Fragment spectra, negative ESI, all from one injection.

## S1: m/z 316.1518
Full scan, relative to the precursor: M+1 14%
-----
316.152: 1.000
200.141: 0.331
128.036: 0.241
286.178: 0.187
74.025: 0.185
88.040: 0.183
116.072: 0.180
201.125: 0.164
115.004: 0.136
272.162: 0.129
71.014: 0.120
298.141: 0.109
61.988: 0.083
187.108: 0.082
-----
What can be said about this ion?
Composition C13H22N3O6-; not identified further. (p = 0.97). RT 2.6 min. Collision energy 30.
Peak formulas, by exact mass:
- m/z 71.014 C3H3O2-
- m/z 74.025 C2H4NO2-
- m/z 88.040 C3H6NO2-
- m/z 115.004 C4H3O4-
- m/z 116.072 C5H10NO2-
- m/z 128.036 C5H6NO3-
- m/z 187.108 C8H15N2O3-
- m/z 200.141 C9H18N3O2-
- m/z 201.125 C9H17N2O3-
- m/z 272.162 C12H22N3O4-
- m/z 298.141 C13H20N3O5-
- m/z 316.152 C13H22N3O6- (precursor)

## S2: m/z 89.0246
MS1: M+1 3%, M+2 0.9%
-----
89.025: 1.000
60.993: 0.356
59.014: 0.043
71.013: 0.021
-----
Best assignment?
Ion C3H5O3-, likely [M-H]- of C3H6O3; structure open. (p = 0.97). RT 2.8 min. Collision energy 30.
Structure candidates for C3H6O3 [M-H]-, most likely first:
- Lactic acid, CC(O)C(=O)O 9%
- Dihydroxyacetone, O=C(CO)CO 9%
- oxetane-2,2-diol, OC1(O)CCO1 9%
- 3-hydroxypropionic acid, O=C(O)CCO 7%
- prop-2-ene-1,1,1-triol, C=CC(O)(O)O 6%
- not listed 60%
Peak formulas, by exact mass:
- m/z 59.014 C2H3O2-
- m/z 60.993 CHO3-
- m/z 71.013 C3H3O2-
- m/z 89.025 C3H5O3- (precursor)

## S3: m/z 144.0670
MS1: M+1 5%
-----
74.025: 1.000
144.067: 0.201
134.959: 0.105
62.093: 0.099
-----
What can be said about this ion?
Ion C6H10NO3-, likely [M-H]- of C6H11NO3; structure open. (p = 0.96). RT 2.8 min. Collision energy 30.
Structure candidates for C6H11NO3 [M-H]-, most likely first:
- N-Isobutyrylglycine, CC(C)C(=O)NCC(=O)O 34%
- N-butyrylglycine, CCCC(=O)NCC(=O)O 6%
- O=C(O)C1CCC(O)CN1 3%
- not listed 57%
Peak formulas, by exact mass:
- m/z 74.025 C2H4NO2-
- m/z 144.067 C6H10NO3- (precursor)

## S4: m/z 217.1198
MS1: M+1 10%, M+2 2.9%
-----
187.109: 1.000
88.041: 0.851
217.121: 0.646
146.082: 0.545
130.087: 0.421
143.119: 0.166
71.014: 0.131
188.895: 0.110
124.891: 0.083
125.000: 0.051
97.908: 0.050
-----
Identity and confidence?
Ion C9H17N2O4-, likely [M-H]- of C9H18N2O4; structure open. Class: Carboxylic acids and derivatives. (p = 0.99). RT 2.8 min. Collision energy 30.
Structure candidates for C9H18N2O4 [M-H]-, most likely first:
- Serylleucine, CC(C)CC(NC(=O)C(N)CO)C(=O)O 19%
- Ser-Ile, CCC(C)C(NC(=O)C(N)CO)C(=O)O 11%
- CCC(C)C(N)C(=O)OC(=O)C(N)CO 4%
- not listed 66%
Peak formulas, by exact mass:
- m/z 71.014 C3H3O2-
- m/z 88.041 C3H6NO2-
- m/z 130.087 C6H12NO2-
- m/z 143.119 C7H15N2O-
- m/z 146.082 C6H12NO3-
- m/z 187.109 C8H15N2O3-
- m/z 217.121 C9H17N2O4- (precursor)

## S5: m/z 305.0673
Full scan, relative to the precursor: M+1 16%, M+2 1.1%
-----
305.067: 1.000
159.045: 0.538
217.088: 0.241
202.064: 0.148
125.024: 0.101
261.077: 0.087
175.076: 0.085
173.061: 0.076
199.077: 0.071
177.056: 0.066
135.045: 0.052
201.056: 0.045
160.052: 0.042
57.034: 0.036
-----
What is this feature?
Ion C15H13O7-, likely [M-H]- of C15H14O7; structure open. Class: Benzopyrans. (p = 0.99). RT 2.8 min. Collision energy 30.
Structure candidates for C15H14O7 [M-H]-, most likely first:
- Epigallocatechin, Oc1cc(O)c2c(c1)OC(c1cc(O)c(O)c(O)c1)C(O)C2 30%
- CC1=COC2(CCC34OC(=O)C2C3(O)OC(=O)C=C4C)C1=O 4%
- not listed 66%
Peak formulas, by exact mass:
- m/z 57.034 C3H5O-
- m/z 125.024 C6H5O3-
- m/z 135.045 C8H7O2-
- m/z 159.045 C10H7O2-
- m/z 173.061 C11H9O2-
- m/z 175.076 C11H11O2-
- m/z 177.056 C10H9O3-
- m/z 199.077 C13H11O2-
- m/z 201.056 C12H9O3-
- m/z 202.064 C12H10O3-•
- m/z 217.088 C13H13O3-
- m/z 261.077 C14H13O5-
- m/z 305.067 C15H13O7- (precursor)

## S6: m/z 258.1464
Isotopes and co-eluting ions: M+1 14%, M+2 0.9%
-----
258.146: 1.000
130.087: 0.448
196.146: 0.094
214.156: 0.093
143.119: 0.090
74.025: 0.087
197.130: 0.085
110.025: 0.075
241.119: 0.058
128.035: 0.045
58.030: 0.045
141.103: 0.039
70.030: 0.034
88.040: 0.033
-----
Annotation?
Ion C11H20N3O4-, likely [M-H]- of C11H21N3O4; structure open. Class: Carboxylic acids and derivatives. (p = 0.96). RT 2.8 min. Collision energy 30.
Peak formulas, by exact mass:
- m/z 58.030 C2H4NO-
- m/z 70.030 C3H4NO-
- m/z 74.025 C2H4NO2-
- m/z 88.040 C3H6NO2-
- m/z 110.025 C5H4NO2-
- m/z 128.035 C5H6NO3-
- m/z 130.087 C6H12NO2-
- m/z 141.103 C7H13N2O-
- m/z 143.119 C7H15N2O-
- m/z 196.146 C10H18N3O-
- m/z 197.130 C10H17N2O2-
- m/z 214.156 C10H20N3O2-
- m/z 241.119 C11H17N2O4-
- m/z 258.146 C11H20N3O4- (precursor)

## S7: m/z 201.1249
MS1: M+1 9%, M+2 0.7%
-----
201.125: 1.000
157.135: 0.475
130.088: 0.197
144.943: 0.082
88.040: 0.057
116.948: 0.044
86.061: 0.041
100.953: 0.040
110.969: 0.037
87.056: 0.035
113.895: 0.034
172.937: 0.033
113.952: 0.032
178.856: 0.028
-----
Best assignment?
Ion C9H17N2O3-, likely [M-H]- of C9H18N2O3; structure open. Class: Carboxylic acids and derivatives. (p = 0.98). RT 3.1 min. Collision energy 30.
Structure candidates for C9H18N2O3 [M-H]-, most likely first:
- Ala-Ile, CCC(C)C(NC(=O)C(C)N)C(=O)O 16%
- Ala-Leu, CC(C)CC(NC(=O)C(C)N)C(=O)O 13%
- not listed 71%
Peak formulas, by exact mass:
- m/z 86.061 C4H8NO-
- m/z 87.056 C3H7N2O-
- m/z 88.040 C3H6NO2-
- m/z 130.088 C6H12NO2-
- m/z 157.135 C8H17N2O-
- m/z 201.125 C9H17N2O3- (precursor)

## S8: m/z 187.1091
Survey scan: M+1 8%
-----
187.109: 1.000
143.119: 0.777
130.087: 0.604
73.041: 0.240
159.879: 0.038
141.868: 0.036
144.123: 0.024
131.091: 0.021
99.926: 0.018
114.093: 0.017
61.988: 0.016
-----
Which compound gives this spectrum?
Putatively Gly-Leu (C8H16N2O3, [M-H]-): CC(C)CC(N=C(O)CN)C(=O)O The spectrum does not separate it from Gly-Ile (CCC(C)C(NC(=O)CN)C(=O)O). RT 3.1 min. Collision energy 30.
Peak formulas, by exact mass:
- m/z 73.041 C2H5N2O-
- m/z 114.093 C6H12NO-
- m/z 130.087 C6H12NO2-
- m/z 143.119 C7H15N2O-
- m/z 187.109 C8H15N2O3- (precursor)

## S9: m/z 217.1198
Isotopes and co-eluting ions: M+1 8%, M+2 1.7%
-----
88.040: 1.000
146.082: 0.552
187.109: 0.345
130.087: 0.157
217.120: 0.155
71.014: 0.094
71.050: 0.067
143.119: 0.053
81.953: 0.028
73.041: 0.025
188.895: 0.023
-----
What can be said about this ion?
Ion C9H17N2O4-, likely [M-H]- of C9H18N2O4; structure open. (p = 0.98). RT 3.2 min. Collision energy 30.
Structure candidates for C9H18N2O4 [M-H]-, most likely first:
- Serylleucine, CC(C)CC(NC(=O)C(N)CO)C(=O)O 19%
- Ser-Ile, CCC(C)C(NC(=O)C(N)CO)C(=O)O 11%
- CCC(C)C(N)C(=O)OC(=O)C(N)CO 4%
- not listed 66%
Peak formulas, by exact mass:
- m/z 71.014 C3H3O2-
- m/z 71.050 C4H7O-
- m/z 88.040 C3H6NO2-
- m/z 130.087 C6H12NO2-
- m/z 143.119 C7H15N2O-
- m/z 146.082 C6H12NO3-
- m/z 187.109 C8H15N2O3-
- m/z 217.120 C9H17N2O4- (precursor)

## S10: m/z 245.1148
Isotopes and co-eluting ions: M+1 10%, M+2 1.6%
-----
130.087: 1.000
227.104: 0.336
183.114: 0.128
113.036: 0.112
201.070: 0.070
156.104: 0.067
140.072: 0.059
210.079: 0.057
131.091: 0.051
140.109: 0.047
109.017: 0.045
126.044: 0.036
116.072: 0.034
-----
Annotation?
Ion C10H17N2O5-, likely [M-H]- of C10H18N2O5; structure open. Class: Carboxylic acids and derivatives. (p = 0.99). RT 3.3 min. Collision energy 30.
Structure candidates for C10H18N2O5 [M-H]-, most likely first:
- aspartylleucine, CC(C)CC(NC(=O)C(N)CC(=O)O)C(=O)O 16%
- Asp-Ile, CCC(C)C(NC(=O)C(N)CC(=O)O)C(=O)O 14%
- not listed 70%
Peak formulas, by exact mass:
- m/z 113.036 C4H5N2O2-
- m/z 130.087 C6H12NO2-
- m/z 140.072 C7H10NO2-
- m/z 140.109 C8H14NO-
- m/z 156.104 C8H14NO2-
- m/z 183.114 C9H15N2O2-
- m/z 227.104 C10H15N2O4-

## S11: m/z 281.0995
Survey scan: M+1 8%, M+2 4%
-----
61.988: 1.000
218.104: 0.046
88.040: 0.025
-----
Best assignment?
Composition C9H17N2O8-; not identified further. (p = 0.96). RT 3.3 min. Collision energy 30.

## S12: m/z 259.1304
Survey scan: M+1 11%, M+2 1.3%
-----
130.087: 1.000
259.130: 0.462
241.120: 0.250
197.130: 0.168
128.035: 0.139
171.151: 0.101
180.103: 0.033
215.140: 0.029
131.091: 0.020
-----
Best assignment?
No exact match. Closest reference: 2-(3-carboxypropanoylamino)-3-methylpentanoic acid, CCC(C)C(N=C(O)CCC(=O)O)C(=O)O ([M-H]- 230.1034), shifted by +29.0265 (+CH3N). Formula C11H20N2O5, [M-H]-. Treat the relationship as a lead only. RT 3.3 min. Collision energy 30.
Peak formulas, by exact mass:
- m/z 128.035 C5H6NO3-
- m/z 130.087 C6H12NO2-
- m/z 171.151 C9H19N2O-
- m/z 197.130 C10H17N2O2-
- m/z 241.120 C11H17N2O4-
- m/z 259.130 C11H19N2O5- (precursor)

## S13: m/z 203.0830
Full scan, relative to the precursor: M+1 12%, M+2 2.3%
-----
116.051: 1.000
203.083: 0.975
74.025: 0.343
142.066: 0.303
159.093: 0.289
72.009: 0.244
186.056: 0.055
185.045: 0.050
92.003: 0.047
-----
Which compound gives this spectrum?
Neutral formula C11H12N2O2 ([M-H]-); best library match Tryptophan, SMILES NC(Cc1c[nH]c2ccccc12)C(=O)O. RT 3.3 min. Collision energy 30.
Peak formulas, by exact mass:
- m/z 72.009 C2H2NO2-
- m/z 74.025 C2H4NO2- glycinate
- m/z 116.051 C8H6N- from *c1c[nH]c2ccccc12
- m/z 142.066 C10H8N-
- m/z 159.093 C10H11N2-
- m/z 186.056 C11H8NO2-
- m/z 203.083 C11H11N2O2- (precursor)

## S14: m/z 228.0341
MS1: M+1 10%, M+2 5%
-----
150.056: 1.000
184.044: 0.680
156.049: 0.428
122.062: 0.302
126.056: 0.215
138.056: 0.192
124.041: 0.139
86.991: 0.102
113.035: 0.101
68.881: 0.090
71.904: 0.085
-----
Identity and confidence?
Ion C9H10NO4S-, likely [M-H]- of C9H11NO4S; structure open. (p = 0.96). RT 3.4 min. Collision energy 30.
Structure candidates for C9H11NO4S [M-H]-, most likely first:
- CC1=C(O)C(=O)C2(C)SCC(C(=O)O)N12 8%
- CC1(C)SC2C(C=O)C(=O)N2C1C(=O)O (in silico) 4%
- not listed 88%
Peak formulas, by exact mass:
- m/z 86.991 C3H3OS-
- m/z 122.062 C7H8NO-
- m/z 124.041 C6H6NO2-
- m/z 126.056 C6H8NO2-
- m/z 138.056 C7H8NO2-
- m/z 150.056 C8H8NO2-
- m/z 156.049 C7H10NOS-
- m/z 184.044 C8H10NO2S-

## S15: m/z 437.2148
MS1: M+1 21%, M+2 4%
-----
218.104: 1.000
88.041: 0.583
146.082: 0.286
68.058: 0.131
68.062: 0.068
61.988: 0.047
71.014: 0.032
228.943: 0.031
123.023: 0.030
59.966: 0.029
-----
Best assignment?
Composition C18H33N2O10-; not identified further. Class: Organooxygen compounds. (p = 1.00). RT 3.4 min. Collision energy 30.
Peak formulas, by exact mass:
- m/z 88.041 C3H6NO2-
- m/z 146.082 C6H12NO3-
- m/z 218.104 C9H16NO5-

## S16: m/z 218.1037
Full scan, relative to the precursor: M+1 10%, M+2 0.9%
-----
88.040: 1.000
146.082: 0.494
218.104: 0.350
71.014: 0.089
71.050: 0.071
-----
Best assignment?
Neutral formula C9H17NO5 ([M-H]-); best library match pantothenic acid, SMILES CC(C)(CO)C(O)C(=O)NCCC(=O)O. (Organic oxygen compounds / Organooxygen compounds). RT 3.5 min. Collision energy 30.
Peak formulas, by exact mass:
- m/z 71.014 C3H3O2-
- m/z 71.050 C4H7O- from *C(C)(C)CO
- m/z 88.040 C3H6NO2-
- m/z 146.082 C6H12NO3- from *NC(=O)C(O)C(C)(C)CO
- m/z 218.104 C9H16NO5- (precursor)

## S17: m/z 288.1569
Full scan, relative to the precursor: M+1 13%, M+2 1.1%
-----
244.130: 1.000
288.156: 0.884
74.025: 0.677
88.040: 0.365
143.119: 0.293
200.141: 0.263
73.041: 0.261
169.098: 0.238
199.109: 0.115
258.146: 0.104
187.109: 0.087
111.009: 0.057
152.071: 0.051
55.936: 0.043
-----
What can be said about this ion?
Ion C12H22N3O5-, likely [M-H]- of C12H23N3O5; structure open. (p = 0.99). RT 3.5 min. Collision energy 30.
Peak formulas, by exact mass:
- m/z 73.041 C2H5N2O-
- m/z 74.025 C2H4NO2-
- m/z 88.040 C3H6NO2-
- m/z 111.009 C5H3O3-
- m/z 143.119 C7H15N2O-
- m/z 152.071 C8H10NO2-
- m/z 169.098 C8H13N2O2-
- m/z 187.109 C8H15N2O3-
- m/z 199.109 C9H15N2O3-
- m/z 200.141 C9H18N3O2-
- m/z 244.130 C10H18N3O4-
- m/z 258.146 C11H20N3O4-
- m/z 288.156 C12H22N3O5- (precursor)

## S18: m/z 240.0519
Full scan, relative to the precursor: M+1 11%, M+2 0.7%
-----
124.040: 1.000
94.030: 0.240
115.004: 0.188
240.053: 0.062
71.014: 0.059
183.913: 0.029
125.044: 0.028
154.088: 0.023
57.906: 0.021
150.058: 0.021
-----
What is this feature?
Ion C10H10NO6-, likely [M-H]- of C10H11NO6; structure open. Class: Carboxylic acids and derivatives. (p = 0.98). RT 3.6 min. Collision energy 30.
Structure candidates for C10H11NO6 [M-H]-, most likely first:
- O=Cc1ccc(CO)n1C(CC(=O)O)C(=O)O (in silico) 16%
- O=C(O)CC(C(=O)O)n1cccc1C(=O)CO (in silico) 3%
- not listed 81%
Peak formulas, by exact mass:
- m/z 71.014 C3H3O2-
- m/z 94.030 C5H4NO-
- m/z 115.004 C4H3O4-
- m/z 124.040 C6H6NO2-
- m/z 240.053 C10H10NO6- (precursor)

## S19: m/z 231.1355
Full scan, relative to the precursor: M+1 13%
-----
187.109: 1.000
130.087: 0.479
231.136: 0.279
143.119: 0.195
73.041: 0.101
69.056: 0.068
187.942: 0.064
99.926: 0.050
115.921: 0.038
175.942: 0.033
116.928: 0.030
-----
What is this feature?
Ion C10H19N2O4-, likely [M-H]- of C10H20N2O4; structure open. (p = 0.99). RT 3.7 min. Collision energy 30.
Structure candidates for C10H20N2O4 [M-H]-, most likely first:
- Threonylleucine, CC(C)CC(NC(=O)C(N)C(C)O)C(=O)O 30%
- Thr-Ile, CCC(C)C(NC(=O)C(N)C(C)O)C(=O)O 20%
- not listed 50%
Peak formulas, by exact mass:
- m/z 73.041 C2H5N2O-
- m/z 130.087 C6H12NO2-
- m/z 143.119 C7H15N2O-
- m/z 187.109 C8H15N2O3-
- m/z 231.136 C10H19N2O4- (precursor)

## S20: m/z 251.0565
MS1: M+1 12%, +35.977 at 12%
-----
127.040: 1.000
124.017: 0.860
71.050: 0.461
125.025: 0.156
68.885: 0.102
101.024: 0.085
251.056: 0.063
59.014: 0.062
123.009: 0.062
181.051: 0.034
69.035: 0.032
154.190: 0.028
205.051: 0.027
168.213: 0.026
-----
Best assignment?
Ion formula probably C12H11O6-. (p = 0.83). RT 3.7 min. Collision energy 30.
Structure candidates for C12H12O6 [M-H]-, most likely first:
- 1,2,4-Triacetoxybenzene, CC(=O)Oc1ccc(OC(C)=O)c(OC(C)=O)c1 20%
- not listed 80%
Peak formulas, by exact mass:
- m/z 59.014 C2H3O2-
- m/z 71.050 C4H7O-
- m/z 101.024 C4H5O3-
- m/z 124.017 C6H4O3-•
- m/z 125.025 C6H5O3-
- m/z 127.040 C6H7O3-
- m/z 251.056 C12H11O6- (precursor)

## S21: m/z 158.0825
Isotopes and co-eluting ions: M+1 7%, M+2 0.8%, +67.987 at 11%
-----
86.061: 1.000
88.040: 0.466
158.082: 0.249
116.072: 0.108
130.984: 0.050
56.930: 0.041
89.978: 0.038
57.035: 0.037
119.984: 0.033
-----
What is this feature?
Ion C7H12NO3-, likely [M-H]- of C7H13NO3; structure open. Class: Carboxylic acids and derivatives. (p = 0.99). RT 3.8 min. Collision energy 30.
Structure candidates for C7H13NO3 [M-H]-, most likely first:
- 3-(butanoylamino)propanoic acid, CCCC(=O)NCCC(=O)O 6%
- CC(C)C(=O)NCCC(=O)O 4%
- 2-(butanoylamino)propanoic acid, CCCC(=O)NC(C)C(=O)O 3%
- not listed 87%
Peak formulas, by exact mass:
- m/z 86.061 C4H8NO-
- m/z 88.040 C3H6NO2-
- m/z 116.072 C5H10NO2-
- m/z 158.082 C7H12NO3- (precursor)

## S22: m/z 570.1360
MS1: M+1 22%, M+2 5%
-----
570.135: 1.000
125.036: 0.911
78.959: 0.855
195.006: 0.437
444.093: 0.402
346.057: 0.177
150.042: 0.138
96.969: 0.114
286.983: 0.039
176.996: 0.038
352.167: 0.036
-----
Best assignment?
Composition C20H25N7O11P-; not identified further. Class: Pyrimidine nucleotides. (p = 1.00). RT 3.8 min. Collision energy 30.
Peak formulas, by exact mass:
- m/z 78.959 O3P-
- m/z 96.969 H2O4P-
- m/z 125.036 C5H5N2O2-
- m/z 150.042 C5H4N5O-
- m/z 195.006 C5H8O6P-
- m/z 570.135 C20H25N7O11P- (precursor)

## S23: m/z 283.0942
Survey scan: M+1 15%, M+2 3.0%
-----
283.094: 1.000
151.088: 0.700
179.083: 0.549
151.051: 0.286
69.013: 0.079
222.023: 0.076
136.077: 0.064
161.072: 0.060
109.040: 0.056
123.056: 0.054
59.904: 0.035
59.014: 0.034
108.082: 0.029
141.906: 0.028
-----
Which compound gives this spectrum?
Ion formula probably C12H15N2O6-. (p = 0.64). RT 3.9 min. Collision energy 30.
Structure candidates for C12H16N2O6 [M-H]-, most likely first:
- CC(=O)OC1CCC(=O)N2CCCC(C(=O)O)N2C1=O 45%
- 2,5-bis(2-hydroxyethylamino)terephthalic acid, O=C(O)c1cc(NCCO)c(C(=O)O)cc1NCCO 3%
- not listed 52%
Peak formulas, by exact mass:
- m/z 59.014 C2H3O2-
- m/z 108.082 C7H10N-
- m/z 109.040 C5H5N2O-
- m/z 123.056 C6H7N2O-
- m/z 136.077 C8H10NO-
- m/z 151.051 C7H7N2O2-
- m/z 151.088 C8H11N2O-
- m/z 161.072 C9H9N2O-
- m/z 179.083 C9H11N2O2-
- m/z 283.094 C12H15N2O6- (precursor)

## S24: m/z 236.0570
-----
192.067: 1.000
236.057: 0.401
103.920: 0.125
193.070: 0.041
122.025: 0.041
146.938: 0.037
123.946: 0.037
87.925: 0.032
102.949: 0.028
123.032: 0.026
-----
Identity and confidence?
Ion C11H10NO5-, likely [M-H]- of C11H11NO5; structure open. (p = 0.97). RT 3.9 min. Collision energy 30.
Structure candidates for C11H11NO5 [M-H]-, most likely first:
- O=C(CN1C(=O)CCC1C(=O)O)c1ccco1 33%
- 5-[(2,6-dioxopiperidin-1-yl)methyl]furan-2-carboxylic acid, O=C(O)c1ccc(CN2C(=O)CCCC2=O)o1 3%
- not listed 64%
Peak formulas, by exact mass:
- m/z 122.025 C6H4NO2-
- m/z 192.067 C10H10NO3-
- m/z 236.057 C11H10NO5- (precursor)

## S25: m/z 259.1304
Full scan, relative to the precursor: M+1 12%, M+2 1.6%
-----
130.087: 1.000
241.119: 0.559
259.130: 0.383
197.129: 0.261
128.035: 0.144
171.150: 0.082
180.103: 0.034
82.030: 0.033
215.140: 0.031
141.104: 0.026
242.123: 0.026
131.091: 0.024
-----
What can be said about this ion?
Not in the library, but it fragments like 2-(3-carboxypropanoylamino)-3-methylpentanoic acid (CCC(C)C(N=C(O)CCC(=O)O)C(=O)O) offset by +29.0265 = +CH3N. Likely C11H20N2O5, observed as [M-H]-. The link is tentative. RT 3.9 min. Collision energy 30.
Peak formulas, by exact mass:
- m/z 82.030 C4H4NO-
- m/z 128.035 C5H6NO3-
- m/z 130.087 C6H12NO2-
- m/z 171.150 C9H19N2O-
- m/z 197.129 C10H17N2O2-
- m/z 241.119 C11H17N2O4-
- m/z 259.130 C11H19N2O5- (precursor)

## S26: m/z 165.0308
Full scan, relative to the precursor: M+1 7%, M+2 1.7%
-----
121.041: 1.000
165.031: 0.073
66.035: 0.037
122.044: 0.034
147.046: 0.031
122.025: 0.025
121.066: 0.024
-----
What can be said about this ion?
Ion C7H5N2O3-, likely [M-H]- of C7H6N2O3; structure open. (p = 0.99). RT 3.9 min. Collision energy 30.
Peak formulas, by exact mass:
- m/z 121.041 C6H5N2O-
- m/z 165.031 C7H5N2O3- (precursor)

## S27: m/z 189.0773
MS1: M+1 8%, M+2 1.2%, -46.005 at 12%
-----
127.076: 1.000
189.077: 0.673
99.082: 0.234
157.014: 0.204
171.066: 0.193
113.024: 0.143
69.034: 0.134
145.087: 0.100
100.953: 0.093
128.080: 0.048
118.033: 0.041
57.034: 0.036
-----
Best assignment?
Composition C8H13O5-; not identified further. (p = 1.00). RT 4.0 min. Collision energy 30.
Peak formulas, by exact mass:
- m/z 69.034 C4H5O-
- m/z 99.082 C6H11O-
- m/z 113.024 C5H5O3-
- m/z 127.076 C7H11O2-
- m/z 145.087 C7H13O3-
- m/z 171.066 C8H11O4-
- m/z 189.077 C8H13O5- (precursor)

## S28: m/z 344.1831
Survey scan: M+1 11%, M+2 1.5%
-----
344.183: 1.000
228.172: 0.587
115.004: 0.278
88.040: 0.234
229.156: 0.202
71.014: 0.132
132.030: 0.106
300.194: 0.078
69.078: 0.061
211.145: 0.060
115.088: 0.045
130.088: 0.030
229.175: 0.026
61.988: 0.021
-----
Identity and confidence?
Composition C15H26N3O6-; not identified further. (p = 1.00). RT 4.0 min. Collision energy 30.
Peak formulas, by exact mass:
- m/z 71.014 C3H3O2-
- m/z 88.040 C3H6NO2-
- m/z 115.004 C4H3O4-
- m/z 115.088 C5H11N2O-
- m/z 130.088 C6H12NO2-
- m/z 132.030 C4H6NO4-
- m/z 211.145 C11H19N2O2-
- m/z 228.172 C11H22N3O2-
- m/z 229.156 C11H21N2O3-
- m/z 300.194 C14H26N3O4-
- m/z 344.183 C15H26N3O6- (precursor)

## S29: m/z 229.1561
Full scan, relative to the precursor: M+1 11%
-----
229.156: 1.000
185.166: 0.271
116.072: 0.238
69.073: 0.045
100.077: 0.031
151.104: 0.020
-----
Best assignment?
Ion C11H21N2O3-, likely [M-H]- of C11H22N2O3; structure open. Class: Carboxylic acids and derivatives. (p = 0.99). RT 4.0 min. Collision energy 30.
Structure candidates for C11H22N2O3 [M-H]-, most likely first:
- Leucylvaline, CC(C)CC(N)C(=O)NC(C(=O)O)C(C)C 12%
- H-Ile-Val-OH, CCC(C)C(N)C(=O)NC(C(=O)O)C(C)C 4%
- not listed 84%
Peak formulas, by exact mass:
- m/z 100.077 C5H10NO-
- m/z 116.072 C5H10NO2-
- m/z 185.166 C10H21N2O-
- m/z 229.156 C11H21N2O3- (precursor)

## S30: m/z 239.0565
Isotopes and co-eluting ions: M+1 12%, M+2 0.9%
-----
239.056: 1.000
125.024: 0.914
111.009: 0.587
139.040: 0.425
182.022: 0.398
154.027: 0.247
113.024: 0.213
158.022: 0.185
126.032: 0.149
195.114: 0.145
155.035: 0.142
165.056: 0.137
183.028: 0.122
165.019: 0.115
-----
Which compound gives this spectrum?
Composition C11H11O6-; not identified further. (p = 0.97). RT 4.0 min. Collision energy 30.
Peak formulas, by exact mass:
- m/z 111.009 C5H3O3-
- m/z 113.024 C5H5O3-
- m/z 125.024 C6H5O3-
- m/z 126.032 C6H6O3-•
- m/z 139.040 C7H7O3-
- m/z 154.027 C7H6O4-•
- m/z 155.035 C7H7O4-
- m/z 158.022 C6H6O5-•
- m/z 165.019 C8H5O4-
- m/z 165.056 C9H9O3-
- m/z 182.022 C8H6O5-•
- m/z 239.056 C11H11O6- (precursor)

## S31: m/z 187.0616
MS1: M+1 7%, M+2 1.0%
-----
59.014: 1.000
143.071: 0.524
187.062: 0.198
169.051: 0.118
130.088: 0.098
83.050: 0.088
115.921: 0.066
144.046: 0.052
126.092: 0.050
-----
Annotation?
Ion C8H11O5-, likely [M-H]- of C8H12O5; structure open. (p = 0.92). RT 4.0 min. Collision energy 30.
Peak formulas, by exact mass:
- m/z 59.014 C2H3O2-
- m/z 83.050 C5H7O-
- m/z 143.071 C7H11O3-
- m/z 169.051 C8H9O4-
- m/z 187.062 C8H11O5- (precursor)

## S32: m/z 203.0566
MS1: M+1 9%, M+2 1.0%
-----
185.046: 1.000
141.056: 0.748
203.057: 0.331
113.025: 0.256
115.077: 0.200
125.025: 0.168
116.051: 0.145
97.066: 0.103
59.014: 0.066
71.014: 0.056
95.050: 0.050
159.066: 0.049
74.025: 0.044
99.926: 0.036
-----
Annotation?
Ion C8H11O6-, likely [M-H]- of C8H12O6; structure open. (p = 0.99). RT 4.1 min. Collision energy 30.
Structure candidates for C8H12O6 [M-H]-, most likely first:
- pentane-1,3,5-tricarboxylic acid, O=C(O)CCC(CCC(=O)O)C(=O)O 19%
- not listed 81%
Peak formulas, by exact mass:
- m/z 59.014 C2H3O2-
- m/z 71.014 C3H3O2-
- m/z 95.050 C6H7O-
- m/z 97.066 C6H9O-
- m/z 113.025 C5H5O3-
- m/z 115.077 C6H11O2-
- m/z 125.025 C6H5O3-
- m/z 141.056 C7H9O3-
- m/z 159.066 C7H11O4-
- m/z 185.046 C8H9O5-
- m/z 203.057 C8H11O6- (precursor)

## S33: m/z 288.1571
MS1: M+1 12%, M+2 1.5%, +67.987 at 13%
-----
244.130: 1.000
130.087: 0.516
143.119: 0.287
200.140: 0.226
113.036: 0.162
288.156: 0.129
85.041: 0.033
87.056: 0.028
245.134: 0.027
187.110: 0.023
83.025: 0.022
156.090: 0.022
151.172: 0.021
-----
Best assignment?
Ion C12H22N3O5-, likely [M-H]- of C12H23N3O5; structure open. (p = 0.99). RT 4.1 min. Collision energy 30.
Structure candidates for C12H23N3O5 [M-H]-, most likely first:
- Thr-Gly-Ile, CCC(C)C(NC(=O)CNC(=O)C(N)C(C)O)C(=O)O 7%
- Thr-Gly-Leu, CC(C)CC(NC(=O)CNC(=O)C(N)C(C)O)C(=O)O 5%
- Gly-Thr-Leu, CC(C)CC(NC(=O)C(NC(=O)CN)C(C)O)C(=O)O 3%
- not listed 85%
Peak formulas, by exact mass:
- m/z 113.036 C4H5N2O2-
- m/z 130.087 C6H12NO2-
- m/z 143.119 C7H15N2O-
- m/z 200.140 C9H18N3O2-
- m/z 244.130 C10H18N3O4-
- m/z 288.156 C12H22N3O5- (precursor)

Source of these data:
MS platform: Thermo Scientific Q Exactive Plus
Accession: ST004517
